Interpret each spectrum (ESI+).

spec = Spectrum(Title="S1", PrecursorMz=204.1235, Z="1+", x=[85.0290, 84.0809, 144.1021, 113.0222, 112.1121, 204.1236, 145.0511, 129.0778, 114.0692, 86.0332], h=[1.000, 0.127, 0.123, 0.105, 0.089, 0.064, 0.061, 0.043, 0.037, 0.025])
Composition C9H18NO4+; not identified further. (p = 1.00). RT 19 s.
Peaks:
- 84.0809 C5H10N+
- 85.0290 C4H5O2+
- 112.1121 C7H14N+ (loss of C2H4O4)
- 144.1021 C7H14NO2+ (loss of C2H4O2)
- 204.1236 C9H18NO4+ (precursor)

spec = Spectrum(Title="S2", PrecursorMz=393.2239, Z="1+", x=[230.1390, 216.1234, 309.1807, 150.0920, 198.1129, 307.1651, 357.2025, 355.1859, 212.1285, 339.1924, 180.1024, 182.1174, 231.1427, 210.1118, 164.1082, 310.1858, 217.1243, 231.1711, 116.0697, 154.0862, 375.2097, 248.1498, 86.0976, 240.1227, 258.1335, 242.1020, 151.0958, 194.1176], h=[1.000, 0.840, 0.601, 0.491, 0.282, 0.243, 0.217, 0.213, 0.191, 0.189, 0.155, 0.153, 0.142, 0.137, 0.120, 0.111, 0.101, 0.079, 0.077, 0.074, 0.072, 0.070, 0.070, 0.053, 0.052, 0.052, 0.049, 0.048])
C17H33N2O8+; most likely C17H32N2O8 as [M+H]+. No structure assigned. Class: Carboxylic acids and derivatives. (p = 0.97). RT 81 s.
Peaks:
- 150.0920 C9H12NO+
- 154.0862 C8H12NO2+
- 164.1082 C10H14NO+
- 180.1024 C10H14NO2+
- 182.1174 C10H16NO2+
- 194.1176 C11H16NO2+
- 198.1129 C10H16NO3+
- 210.1118 C11H16NO3+
- 212.1285 C11H18NO3+
- 216.1234 C10H18NO4+
- 230.1390 C11H20NO4+
- 231.1711 C11H23N2O3+
- 248.1498 C11H22NO5+
- 258.1335 C12H20NO5+
- 307.1651 C16H23N2O4+ (loss of CH10O4)
- 309.1807 C16H25N2O4+ (loss of CH8O4)
- 339.1924 C17H27N2O5+ (loss of 3 H2O)
- 357.2025 C17H29N2O6+ (loss of 2 H2O)

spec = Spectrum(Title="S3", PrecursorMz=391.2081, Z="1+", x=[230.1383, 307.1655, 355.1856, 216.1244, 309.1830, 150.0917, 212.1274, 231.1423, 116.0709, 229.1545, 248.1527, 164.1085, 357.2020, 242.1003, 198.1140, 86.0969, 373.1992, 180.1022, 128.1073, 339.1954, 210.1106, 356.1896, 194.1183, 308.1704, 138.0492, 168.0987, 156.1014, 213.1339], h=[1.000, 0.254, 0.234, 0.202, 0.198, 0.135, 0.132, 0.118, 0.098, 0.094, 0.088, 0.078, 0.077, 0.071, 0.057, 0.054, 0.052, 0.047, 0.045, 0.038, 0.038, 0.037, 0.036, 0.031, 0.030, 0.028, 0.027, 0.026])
C17H31N2O8+; most likely C17H30N2O8 as [M+H]+. No structure assigned. Class: Carboxylic acids and derivatives. (p = 0.92). RT 94 s.
Peaks:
- 86.0969 C5H12N+
- 116.0709 C5H10NO2+
- 128.1073 C7H14NO+
- 150.0917 C9H12NO+
- 180.1022 C10H14NO2+
- 229.1545 C11H21N2O3+
- 230.1383 C11H20NO4+
- 307.1655 C16H23N2O4+ (loss of CH8O4)
Structure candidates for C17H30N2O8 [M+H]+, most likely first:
- 0.17 CC(C)CC(NCC(=O)C(O)C(O)C(O)CO)C(=O)N1CCCC1C(=O)O (in silico)
- 0.03 CCC(C)C(NCC(=O)C(O)C(O)C(O)CO)C(=O)N1CCCC1C(=O)O (in silico)
- 0.80 not listed

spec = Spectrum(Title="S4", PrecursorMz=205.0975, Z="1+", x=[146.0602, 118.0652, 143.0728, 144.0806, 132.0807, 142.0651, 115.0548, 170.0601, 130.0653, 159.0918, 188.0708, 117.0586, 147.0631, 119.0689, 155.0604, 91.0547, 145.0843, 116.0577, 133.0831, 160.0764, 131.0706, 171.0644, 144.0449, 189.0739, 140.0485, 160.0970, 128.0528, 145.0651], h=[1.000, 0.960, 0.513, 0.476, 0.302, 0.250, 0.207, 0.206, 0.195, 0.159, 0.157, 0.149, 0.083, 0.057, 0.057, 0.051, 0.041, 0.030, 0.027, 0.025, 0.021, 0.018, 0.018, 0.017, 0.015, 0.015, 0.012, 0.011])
Level 2: Tryptophan | C11H12N2O2 | [M+H]+ | NC(Cc1c[nH]c2ccccc12)C(=O)O. Belongs to Organoheterocyclic compounds / Indoles and derivatives. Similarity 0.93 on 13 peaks. RT 51 s.
Peaks:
- 91.0547 C7H7+
- 115.0548 C9H7+ (loss of C2H6N2O2)
- 118.0652 C8H8N+ (loss of C3H5NO2)
- 130.0653 C9H8N+ indolylmethyl (quinolinium)
- 132.0807 C9H10N+ (loss of C2H3NO2)
- 142.0651 C10H8N+ (loss of CH5NO2)
- 143.0728 C10H9N+•
- 144.0806 C10H10N+ (loss of CH3NO2)
- 146.0602 C9H8NO+ (loss of C2H5NO)
- 159.0918 C10H11N2+ tryptophan immonium
- 170.0601 C11H8NO+ (loss of H2O + NH3)
- 188.0708 C11H10NO2+ (loss of NH3)

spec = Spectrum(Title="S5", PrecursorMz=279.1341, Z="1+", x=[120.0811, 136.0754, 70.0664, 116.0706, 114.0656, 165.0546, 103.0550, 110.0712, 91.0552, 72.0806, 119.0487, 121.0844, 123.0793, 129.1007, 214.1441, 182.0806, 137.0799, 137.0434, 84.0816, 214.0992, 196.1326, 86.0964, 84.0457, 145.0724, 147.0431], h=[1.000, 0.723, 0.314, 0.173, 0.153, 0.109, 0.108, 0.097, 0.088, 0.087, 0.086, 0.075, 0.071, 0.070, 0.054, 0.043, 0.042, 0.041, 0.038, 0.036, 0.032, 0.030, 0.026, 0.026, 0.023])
C14H19N2O4+; most likely C14H18N2O4 as [M+H]+. No structure assigned. Class: Carboxylic acids and derivatives. (p = 0.99). RT 32 s.
Peaks:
- 72.0806 C4H10N+
- 91.0552 C7H7+
- 103.0550 C8H7+
- 116.0706 C5H10NO2+
- 119.0487 C8H7O+
- 120.0811 C8H10N+
- 136.0754 C8H10NO+
- 165.0546 C9H9O3+
- 182.0806 C9H12NO3+ (loss of C5H7NO)
Structure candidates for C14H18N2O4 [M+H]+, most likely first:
- 0.28 tyrosyl-proline, NC(Cc1ccc(O)cc1)C(=O)N1CCCC1C(=O)O
- 0.05 prolyltyrosine, O=C(O)C(Cc1ccc(O)cc1)NC(=O)C1CCCN1
- 0.67 not listed

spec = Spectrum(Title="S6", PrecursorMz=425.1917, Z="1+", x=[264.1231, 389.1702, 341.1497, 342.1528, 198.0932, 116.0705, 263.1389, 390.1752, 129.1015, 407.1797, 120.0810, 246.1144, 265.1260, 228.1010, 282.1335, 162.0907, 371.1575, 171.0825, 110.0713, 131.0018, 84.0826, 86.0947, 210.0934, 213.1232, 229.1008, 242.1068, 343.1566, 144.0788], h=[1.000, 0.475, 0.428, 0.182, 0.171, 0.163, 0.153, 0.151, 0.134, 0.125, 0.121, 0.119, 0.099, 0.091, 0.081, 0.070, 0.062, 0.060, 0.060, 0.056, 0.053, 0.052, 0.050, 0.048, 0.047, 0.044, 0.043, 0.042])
C20H29N2O8+; most likely C20H28N2O8 as [M+H]+. No structure assigned. Class: Carboxylic acids and derivatives. (p = 0.97). RT 176 s.
Peaks:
- 116.0705 C5H10NO2+
- 120.0810 C8H10N+
- 129.1015 C6H13N2O+
- 162.0907 C10H12NO+
- 213.1232 C10H17N2O3+
- 229.1008 C18H13+
- 263.1389 C14H19N2O3+
- 264.1231 C14H18NO4+
- 282.1335 C14H20NO5+
- 341.1497 C19H21N2O4+ (loss of CH8O4)
- 389.1702 C20H25N2O6+ (loss of 2 H2O)
Structure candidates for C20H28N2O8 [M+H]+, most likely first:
- 0.19 O=C(CNC(Cc1ccccc1)C(=O)N1CCCC1C(=O)O)C(O)C(O)C(O)CO (in silico)
- 0.04 O=C(O)C1CCCN1C(=O)C(Cc1ccccc1)NCC1(O)OC(CO)C(O)C1O (in silico)
- 0.77 not listed

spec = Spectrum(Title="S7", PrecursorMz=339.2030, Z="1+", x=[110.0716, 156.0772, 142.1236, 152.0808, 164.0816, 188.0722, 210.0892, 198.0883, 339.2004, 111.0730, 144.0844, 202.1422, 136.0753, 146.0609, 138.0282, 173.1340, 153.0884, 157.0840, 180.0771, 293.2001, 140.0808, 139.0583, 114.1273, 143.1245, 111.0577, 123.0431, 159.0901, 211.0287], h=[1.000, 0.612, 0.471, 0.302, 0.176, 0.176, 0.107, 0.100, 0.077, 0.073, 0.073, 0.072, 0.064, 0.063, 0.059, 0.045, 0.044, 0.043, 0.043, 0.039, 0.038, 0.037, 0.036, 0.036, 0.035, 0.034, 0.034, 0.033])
C16H27N4O4+; most likely C16H26N4O4 as [M+H]+. No structure assigned. (p = 0.96). RT 55 s.
Peaks:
- 110.0716 C5H8N3+
- 136.0753 C8H10NO+
- 142.1236 C8H16NO+
- 146.0609 C9H8NO+
- 156.0772 C6H10N3O2+
- 164.0816 C8H10N3O+
- 180.0771 C8H10N3O2+
- 198.0883 C8H12N3O3+
- 210.0892 C11H14O4+•
- 339.2004 C16H27N4O4+ (precursor)
Structure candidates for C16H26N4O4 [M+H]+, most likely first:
- 0.15 CC(=O)CCCCCNCCC(=O)NC(Cc1cnc[nH]1)C(=O)O (in silico)
- 0.03 CCCCCCC(=O)NCCC(=O)NC(Cc1cnc[nH]1)C(=O)O (in silico)
- 0.82 not listed

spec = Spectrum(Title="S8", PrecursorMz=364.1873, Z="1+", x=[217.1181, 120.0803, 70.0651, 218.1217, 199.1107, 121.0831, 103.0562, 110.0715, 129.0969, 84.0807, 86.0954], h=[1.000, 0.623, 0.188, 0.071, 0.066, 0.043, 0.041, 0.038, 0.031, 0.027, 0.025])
C18H26N3O5+; most likely C18H25N3O5 as [M+H]+. No structure assigned. (p = 1.00). RT 171 s.
Peaks:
- 70.0651 C4H8N+
- 120.0803 C8H10N+
- 217.1181 C9H17N2O4+
Structure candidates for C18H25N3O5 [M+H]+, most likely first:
- 0.49 Phe-Pro-Thr, CC(O)C(NC(=O)C1CCCN1C(=O)C(N)Cc1ccccc1)C(=O)O
- 0.03 Phe-Thr-Pro, CC(O)C(NC(=O)C(N)Cc1ccccc1)C(=O)N1CCCC1C(=O)O
- 0.48 not listed

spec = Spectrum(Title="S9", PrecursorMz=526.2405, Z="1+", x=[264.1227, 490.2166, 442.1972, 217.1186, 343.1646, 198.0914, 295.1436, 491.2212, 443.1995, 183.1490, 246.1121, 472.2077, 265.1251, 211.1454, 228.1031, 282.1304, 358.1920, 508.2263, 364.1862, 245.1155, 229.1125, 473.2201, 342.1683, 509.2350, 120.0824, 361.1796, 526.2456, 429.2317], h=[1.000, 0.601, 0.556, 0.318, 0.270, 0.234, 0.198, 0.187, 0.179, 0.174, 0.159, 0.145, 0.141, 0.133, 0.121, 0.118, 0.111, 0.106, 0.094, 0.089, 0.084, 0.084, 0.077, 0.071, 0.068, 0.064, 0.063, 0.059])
C24H36N3O10+; most likely C24H35N3O10 as [M+H]+. No structure assigned. Class: Carboxylic acids and derivatives. (p = 0.91). RT 173 s.
Peaks:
- 183.1490 C10H19N2O+
- 198.0914 C13H12NO+
- 211.1454 C11H19N2O2+
- 217.1186 C9H17N2O4+
- 228.1031 C14H14NO2+
- 246.1121 C14H16NO3+
- 264.1227 C14H18NO4+
- 282.1304 C9H20N3O7+
- 343.1646 C19H23N2O4+
- 358.1920 C23H24N3O+
- 364.1862 C18H26N3O5+
- 442.1972 C23H28N3O6+ (loss of CH8O4)
- 472.2077 C24H30N3O7+ (loss of 3 H2O)
- 526.2456 C24H36N3O10+ (precursor)
Structure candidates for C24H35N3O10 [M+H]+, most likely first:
- 0.16 CC(O)C(NC(=O)C1CCCN1C(=O)C(Cc1ccccc1)NCC(=O)C(O)C(O)C(O)CO)C(=O)O (in silico)
- 0.84 not listed

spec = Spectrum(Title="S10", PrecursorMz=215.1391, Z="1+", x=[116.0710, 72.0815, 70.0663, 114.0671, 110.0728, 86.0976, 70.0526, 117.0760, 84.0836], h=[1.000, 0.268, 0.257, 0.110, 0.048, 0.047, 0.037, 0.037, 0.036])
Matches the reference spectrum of Valylproline. Formula C10H18N2O3, ion [M+H]+, structure CC(C)C(N)C(=O)N1CCCC1C(=O)O. (Organic acids and derivatives > Carboxylic acids and derivatives). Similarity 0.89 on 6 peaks. RT 35 s.
Peaks:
- 72.0815 C4H10N+ valine immonium
- 86.0976 C5H12N+
- 116.0710 C5H10NO2+ (loss of C5H9NO)

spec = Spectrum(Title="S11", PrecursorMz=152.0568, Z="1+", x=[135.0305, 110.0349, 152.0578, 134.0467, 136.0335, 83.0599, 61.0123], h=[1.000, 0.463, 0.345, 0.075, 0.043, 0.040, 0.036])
Composition C5H6N5O+; not identified further. Class: Imidazopyrimidines. (p = 1.00). RT 21 s.
Peaks:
- 110.0349 C4H4N3O+ (loss of CH2N2)
- 134.0467 C5H4N5+ (loss of H2O)
- 135.0305 C5H3N4O+ (loss of NH3)
- 152.0578 C5H6N5O+ (precursor)

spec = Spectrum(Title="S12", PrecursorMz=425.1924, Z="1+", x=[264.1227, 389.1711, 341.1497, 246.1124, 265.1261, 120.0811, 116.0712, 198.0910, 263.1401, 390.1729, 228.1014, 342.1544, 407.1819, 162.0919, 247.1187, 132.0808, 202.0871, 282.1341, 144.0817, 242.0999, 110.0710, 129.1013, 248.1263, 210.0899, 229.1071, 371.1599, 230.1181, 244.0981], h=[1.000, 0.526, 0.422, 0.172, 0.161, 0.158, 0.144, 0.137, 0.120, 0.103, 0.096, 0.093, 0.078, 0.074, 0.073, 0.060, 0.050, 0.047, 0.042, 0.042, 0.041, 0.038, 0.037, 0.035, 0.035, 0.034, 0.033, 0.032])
C20H29N2O8+; most likely C20H28N2O8 as [M+H]+. No structure assigned. Class: Carboxylic acids and derivatives. (p = 0.99). RT 185 s.
Peaks:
- 116.0712 C5H10NO2+
- 120.0811 C8H10N+
- 132.0808 C9H10N+
- 144.0817 C10H10N+
- 162.0919 C10H12NO+
- 198.0910 C13H12NO+
- 202.0871 C12H12NO2+
- 228.1014 C14H14NO2+
- 246.1124 C14H16NO3+
- 263.1401 C14H19N2O3+
- 264.1227 C14H18NO4+
- 282.1341 C14H20NO5+
- 341.1497 C19H21N2O4+ (loss of CH8O4)
- 389.1711 C20H25N2O6+ (loss of 2 H2O)
- 407.1819 C20H27N2O7+ (loss of H2O)
Structure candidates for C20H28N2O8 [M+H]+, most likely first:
- 0.19 O=C(CNC(Cc1ccccc1)C(=O)N1CCCC1C(=O)O)C(O)C(O)C(O)CO (in silico)
- 0.04 O=C(O)C1CCCN1C(=O)C(Cc1ccccc1)NCC1(O)OC(CO)C(O)C1O (in silico)
- 0.77 not listed

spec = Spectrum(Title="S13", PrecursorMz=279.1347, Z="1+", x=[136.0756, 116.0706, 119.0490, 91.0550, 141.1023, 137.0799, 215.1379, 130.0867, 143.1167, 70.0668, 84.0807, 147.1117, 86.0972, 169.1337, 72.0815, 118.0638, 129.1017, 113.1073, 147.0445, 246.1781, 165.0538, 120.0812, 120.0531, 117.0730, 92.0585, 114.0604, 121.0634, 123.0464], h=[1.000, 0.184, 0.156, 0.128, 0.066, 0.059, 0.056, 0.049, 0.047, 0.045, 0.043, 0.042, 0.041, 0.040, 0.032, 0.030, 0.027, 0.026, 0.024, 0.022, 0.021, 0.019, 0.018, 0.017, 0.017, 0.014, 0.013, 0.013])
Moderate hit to tyrosyl-proline, NC(Cc1ccc(O)cc1)C(=O)N1CCCC1C(=O)O; C14H18N2O4 as [M+H]+. The formula is firmer than the structure. Class: Organic acids and derivatives > Carboxylic acids and derivatives. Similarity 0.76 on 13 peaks. RT 41 s.
Peaks:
- 72.0815 C4H10N+
- 84.0807 C5H10N+
- 86.0972 C5H12N+
- 91.0550 C7H7+
- 116.0706 C5H10NO2+
- 119.0490 C8H7O+
- 120.0812 C8H10N+
- 136.0756 C8H10NO+
- 147.0445 C9H7O2+

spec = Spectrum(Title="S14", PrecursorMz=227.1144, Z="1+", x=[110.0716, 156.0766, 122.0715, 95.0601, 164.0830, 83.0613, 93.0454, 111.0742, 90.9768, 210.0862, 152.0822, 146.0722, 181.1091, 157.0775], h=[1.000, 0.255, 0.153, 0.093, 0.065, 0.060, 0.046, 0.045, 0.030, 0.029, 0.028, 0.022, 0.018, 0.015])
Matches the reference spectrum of Carnosine. Formula C9H14N4O3, ion [M+H]+, structure OC(CCN)=NC(Cc1cnc[nH]1)C(=O)O. Belongs to Organic acids and derivatives > Peptidomimetics. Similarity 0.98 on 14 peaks. RT 14 s.
Peaks:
- 83.0613 C4H7N2+
- 93.0454 C5H5N2+
- 95.0601 C5H7N2+
- 110.0716 C5H8N3+ histidine immonium
- 122.0715 C6H8N3+
- 146.0722 C8H8N3+ (loss of CH7NO3)
- 152.0822 C7H10N3O+ (loss of C2H5NO2)
- 156.0766 C6H10N3O2+ (loss of C3H5NO)
- 164.0830 C8H10N3O+ (loss of CH5NO2)
- 181.1091 C8H13N4O+ (loss of CH2O2)

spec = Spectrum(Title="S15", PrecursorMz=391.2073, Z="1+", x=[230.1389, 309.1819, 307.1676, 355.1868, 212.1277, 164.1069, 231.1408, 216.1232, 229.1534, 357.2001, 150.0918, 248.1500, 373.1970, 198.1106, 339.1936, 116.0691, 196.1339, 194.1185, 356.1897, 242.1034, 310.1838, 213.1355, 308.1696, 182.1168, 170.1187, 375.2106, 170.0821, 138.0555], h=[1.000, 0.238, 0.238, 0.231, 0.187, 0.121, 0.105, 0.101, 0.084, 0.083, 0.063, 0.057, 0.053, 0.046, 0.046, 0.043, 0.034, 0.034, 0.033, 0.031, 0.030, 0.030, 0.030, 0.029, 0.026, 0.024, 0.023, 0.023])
C17H31N2O8+; most likely C17H30N2O8 as [M+H]+. No structure assigned. Class: Carboxylic acids and derivatives. (p = 0.92). RT 63 s.
Peaks:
- 150.0918 C9H12NO+
- 164.1069 C10H14NO+
- 212.1277 C11H18NO3+
- 216.1232 C10H18NO4+
- 230.1389 C11H20NO4+
- 248.1500 C11H22NO5+
- 309.1819 C16H25N2O4+ (loss of CH6O4)
- 355.1868 C17H27N2O6+ (loss of 2 H2O)
- 373.1970 C17H29N2O7+ (loss of H2O)
Structure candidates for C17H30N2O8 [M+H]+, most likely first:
- 0.17 CC(C)CC(NCC(=O)C(O)C(O)C(O)CO)C(=O)N1CCCC1C(=O)O (in silico)
- 0.03 CCC(C)C(NCC(=O)C(O)C(O)C(O)CO)C(=O)N1CCCC1C(=O)O (in silico)
- 0.80 not listed

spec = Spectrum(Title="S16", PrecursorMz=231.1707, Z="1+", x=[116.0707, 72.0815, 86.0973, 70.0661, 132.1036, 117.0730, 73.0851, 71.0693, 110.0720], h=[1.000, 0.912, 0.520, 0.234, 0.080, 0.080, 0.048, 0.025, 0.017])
C11H23N2O3+; most likely C11H22N2O3 as [M+H]+. No structure assigned. Class: Carboxylic acids and derivatives. (p = 0.99). RT 69 s.
Peaks:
- 70.0661 C4H8N+
- 72.0815 C4H10N+
- 86.0973 C5H12N+
- 116.0707 C5H10NO2+

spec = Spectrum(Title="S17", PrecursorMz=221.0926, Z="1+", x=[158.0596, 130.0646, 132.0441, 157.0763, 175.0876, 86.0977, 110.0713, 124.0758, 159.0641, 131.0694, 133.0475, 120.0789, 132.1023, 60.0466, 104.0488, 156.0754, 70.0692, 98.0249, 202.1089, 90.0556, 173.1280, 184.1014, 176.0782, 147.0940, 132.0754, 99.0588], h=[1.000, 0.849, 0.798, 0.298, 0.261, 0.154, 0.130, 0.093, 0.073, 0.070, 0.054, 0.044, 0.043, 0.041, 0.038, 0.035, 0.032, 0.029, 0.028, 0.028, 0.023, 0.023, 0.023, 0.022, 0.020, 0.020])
C11H13N2O3+; most likely C11H12N2O3 as [M+H]+. No structure assigned. Class: Indoles and derivatives. (p = 0.96). RT 32 s.
Peaks:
- 124.0758 C7H10NO+ (loss of C4H3NO2)
- 130.0646 C9H8N+ (loss of C2H5NO3)
- 132.0441 C8H6NO+ (loss of C3H7NO2)
- 157.0763 C10H9N2+ (loss of CH2O2 + H2O)
- 158.0596 C10H8NO+ (loss of CH5NO2)
- 175.0876 C10H11N2O+ (loss of CH2O2)
Structure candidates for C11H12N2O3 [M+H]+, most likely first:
- 0.39 Oxindolylalanine, NC(CC1C(=O)Nc2ccccc21)C(=O)O
- 0.05 2-amino-3-(3-hydroxyindol-3-yl)propanoic acid, NC(CC1(O)C=Nc2ccccc21)C(=O)O
- 0.04 2-(3-amino-2-oxo-3,4-dihydro-1H-quinolin-4-yl)acetic acid, NC1C(=O)Nc2ccccc2C1CC(=O)O
- 0.03 NC1CC2(O)C(O)c3ccccc3N2C1=O (in silico)
- 0.49 not listed

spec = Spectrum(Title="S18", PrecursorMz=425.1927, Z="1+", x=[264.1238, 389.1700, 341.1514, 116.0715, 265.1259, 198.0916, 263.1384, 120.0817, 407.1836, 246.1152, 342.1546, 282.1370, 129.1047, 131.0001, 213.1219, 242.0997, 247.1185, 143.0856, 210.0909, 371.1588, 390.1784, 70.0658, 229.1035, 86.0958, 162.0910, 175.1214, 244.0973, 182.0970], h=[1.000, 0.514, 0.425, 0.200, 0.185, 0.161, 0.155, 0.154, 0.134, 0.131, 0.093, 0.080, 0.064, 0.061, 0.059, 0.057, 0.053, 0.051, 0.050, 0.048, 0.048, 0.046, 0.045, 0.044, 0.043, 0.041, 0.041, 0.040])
C20H29N2O8+; most likely C20H28N2O8 as [M+H]+. No structure assigned. Class: Carboxylic acids and derivatives. (p = 0.97). RT 174 s.
Peaks:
- 70.0658 C4H8N+
- 86.0958 C5H12N+
- 116.0715 C5H10NO2+
- 120.0817 C8H10N+
- 143.0856 C11H11+
- 162.0910 C10H12NO+
- 182.0970 C13H12N+
- 198.0916 C13H12NO+
- 210.0909 C14H12NO+
- 229.1035 C6H17N2O7+
- 244.0973 C14H14NO3+
- 246.1152 C17H14N2+•
- 264.1238 C14H18NO4+
Structure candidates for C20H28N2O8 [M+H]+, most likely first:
- 0.19 O=C(CNC(Cc1ccccc1)C(=O)N1CCCC1C(=O)O)C(O)C(O)C(O)CO (in silico)
- 0.04 O=C(O)C1CCCN1C(=O)C(Cc1ccccc1)NCC1(O)OC(CO)C(O)C1O (in silico)
- 0.77 not listed

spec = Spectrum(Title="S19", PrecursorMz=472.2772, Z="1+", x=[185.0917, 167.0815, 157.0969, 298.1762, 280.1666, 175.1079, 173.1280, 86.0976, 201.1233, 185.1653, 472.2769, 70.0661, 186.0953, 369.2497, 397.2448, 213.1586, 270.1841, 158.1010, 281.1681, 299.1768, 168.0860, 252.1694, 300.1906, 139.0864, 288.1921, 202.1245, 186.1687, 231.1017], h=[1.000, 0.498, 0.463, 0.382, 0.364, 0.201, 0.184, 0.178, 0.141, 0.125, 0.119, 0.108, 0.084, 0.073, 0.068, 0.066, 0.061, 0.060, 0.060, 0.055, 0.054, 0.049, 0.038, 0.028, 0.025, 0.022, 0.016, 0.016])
C21H38N5O7+; most likely C21H37N5O7 as [M+H]+. No structure assigned. Class: Polypeptides. (p = 0.96). RT 176 s.
Peaks:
- 70.0661 C4H8N+
- 157.0969 C7H13N2O2+
- 167.0815 C8H11N2O2+
- 173.1280 C8H17N2O2+
- 175.1079 C7H15N2O3+
- 185.0917 C8H13N2O3+
- 185.1653 C10H21N2O+
- 201.1233 C9H17N2O3+
- 280.1666 C14H22N3O3+
- 298.1762 C14H24N3O4+
- 369.2497 C18H33N4O4+
- 397.2448 C19H33N4O5+ (loss of C2H5NO2)
- 472.2769 C21H38N5O7+ (precursor)
Structure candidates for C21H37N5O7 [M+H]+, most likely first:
- 0.10 CCC(C)C(NC(=O)C(CO)NC(=O)C1CCCN1)C(=O)NC(C(=O)NCC(=O)O)C(C)C (in silico)
- 0.03 CC(C)CC(NC(=O)C(CO)NC(=O)C1CCCN1)C(=O)NC(C(=O)NCC(=O)O)C(C)C (in silico)
- 0.87 not listed

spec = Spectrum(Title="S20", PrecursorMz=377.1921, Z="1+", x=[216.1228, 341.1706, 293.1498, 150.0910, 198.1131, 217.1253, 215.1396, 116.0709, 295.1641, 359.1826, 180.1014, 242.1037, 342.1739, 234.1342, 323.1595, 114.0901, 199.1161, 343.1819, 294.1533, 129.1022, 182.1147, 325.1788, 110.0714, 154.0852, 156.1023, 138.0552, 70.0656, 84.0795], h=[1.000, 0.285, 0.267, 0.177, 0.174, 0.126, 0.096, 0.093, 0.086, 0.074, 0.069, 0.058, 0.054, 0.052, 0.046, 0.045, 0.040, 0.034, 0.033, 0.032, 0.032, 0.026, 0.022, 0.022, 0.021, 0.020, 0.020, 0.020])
C16H29N2O8+; most likely C16H28N2O8 as [M+H]+. No structure assigned. Class: Carboxylic acids and derivatives. (p = 0.98). RT 34 s.
Peaks:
- 116.0709 C5H10NO2+
- 150.0910 C9H12NO+
- 180.1014 C10H14NO2+
- 198.1131 C10H16NO3+
- 215.1396 C10H19N2O3+
- 216.1228 C10H18NO4+
- 234.1342 C10H20NO5+
- 293.1498 C15H21N2O4+ (loss of CH8O4)
- 323.1595 C16H23N2O5+ (loss of 3 H2O)
- 341.1706 C16H25N2O6+ (loss of 2 H2O)
- 359.1826 C16H27N2O7+ (loss of H2O)
Structure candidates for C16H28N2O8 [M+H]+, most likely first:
- 0.14 CC(C)C(NCC(=O)C(O)C(O)C(O)CO)C(=O)N1CCCC1C(=O)O (in silico)
- 0.86 not listed

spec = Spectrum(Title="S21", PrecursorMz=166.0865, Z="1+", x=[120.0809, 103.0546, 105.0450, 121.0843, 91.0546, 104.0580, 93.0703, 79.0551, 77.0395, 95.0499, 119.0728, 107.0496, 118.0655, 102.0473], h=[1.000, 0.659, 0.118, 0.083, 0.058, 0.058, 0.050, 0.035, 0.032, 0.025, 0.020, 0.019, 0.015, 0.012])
Neutral formula C9H11NO2 ([M+H]+); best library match Phenylalanine, SMILES NC(Cc1ccccc1)C(=O)O. Class: Carboxylic acids and derivatives. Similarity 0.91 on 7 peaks. RT 28 s.
Peaks:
- 79.0551 C6H7+ (loss of C3H5NO2)
- 91.0546 C7H7+ benzyl/tropylium
- 93.0703 C7H9+ (loss of C2H3NO2)
- 95.0499 C6H7O+ (loss of C3H5NO)
- 103.0546 C8H7+ (loss of CH5NO2)
- 118.0655 C8H8N+ (loss of CH4O2)
- 120.0809 C8H10N+ phenylalanine immonium

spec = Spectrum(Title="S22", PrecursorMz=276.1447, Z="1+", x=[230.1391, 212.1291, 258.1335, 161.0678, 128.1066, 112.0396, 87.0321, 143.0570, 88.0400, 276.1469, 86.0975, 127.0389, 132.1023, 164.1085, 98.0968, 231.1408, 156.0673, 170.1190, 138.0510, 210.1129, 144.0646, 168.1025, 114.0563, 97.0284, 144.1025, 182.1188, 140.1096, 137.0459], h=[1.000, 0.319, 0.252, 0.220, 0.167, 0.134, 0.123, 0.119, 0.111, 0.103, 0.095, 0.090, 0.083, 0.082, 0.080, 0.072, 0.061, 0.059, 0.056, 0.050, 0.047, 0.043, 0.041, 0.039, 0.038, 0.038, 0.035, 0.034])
Composition C12H22NO6+; not identified further. Class: Carboxylic acids and derivatives. (p = 1.00). RT 23 s.
Peaks:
- 86.0975 C5H12N+
- 88.0400 C3H6NO2+
- 98.0968 C6H12N+
- 112.0396 C5H6NO2+
- 127.0389 C6H7O3+
- 128.1066 C7H14NO+
- 132.1023 C6H14NO2+
- 168.1025 C9H14NO2+
- 210.1129 C11H16NO3+ (loss of CH6O3)
- 212.1291 C11H18NO3+ (loss of CH2O2 + H2O)
- 230.1391 C11H20NO4+ (loss of CH2O2)
- 258.1335 C12H20NO5+ (loss of H2O)
- 276.1469 C12H22NO6+ (precursor)
Structure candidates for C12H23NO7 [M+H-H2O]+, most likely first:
- 0.18 CC(C)CC(NCC(=O)C(O)C(O)C(O)CO)C(=O)O
- 0.16 CC(C)CC(NC(C=O)C(O)C(O)C(O)CO)C(=O)O
- 0.66 not listed

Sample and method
Source given for the study: food metagenome
Mass spectrometer: maXis
Study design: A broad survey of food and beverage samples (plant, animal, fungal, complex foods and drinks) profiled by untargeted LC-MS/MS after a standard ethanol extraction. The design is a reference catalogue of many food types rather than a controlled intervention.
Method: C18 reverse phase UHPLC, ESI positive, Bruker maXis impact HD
Material: Salami_dry_or_hard
Setting: solid material, frozen
Extract: ethanol-water (19:1)
Study: GFOP - Food - Beverage - Data set 1
Keywords: GFOP, Food, Beverage, FoodOmics, untargeted metabolomics
MassIVE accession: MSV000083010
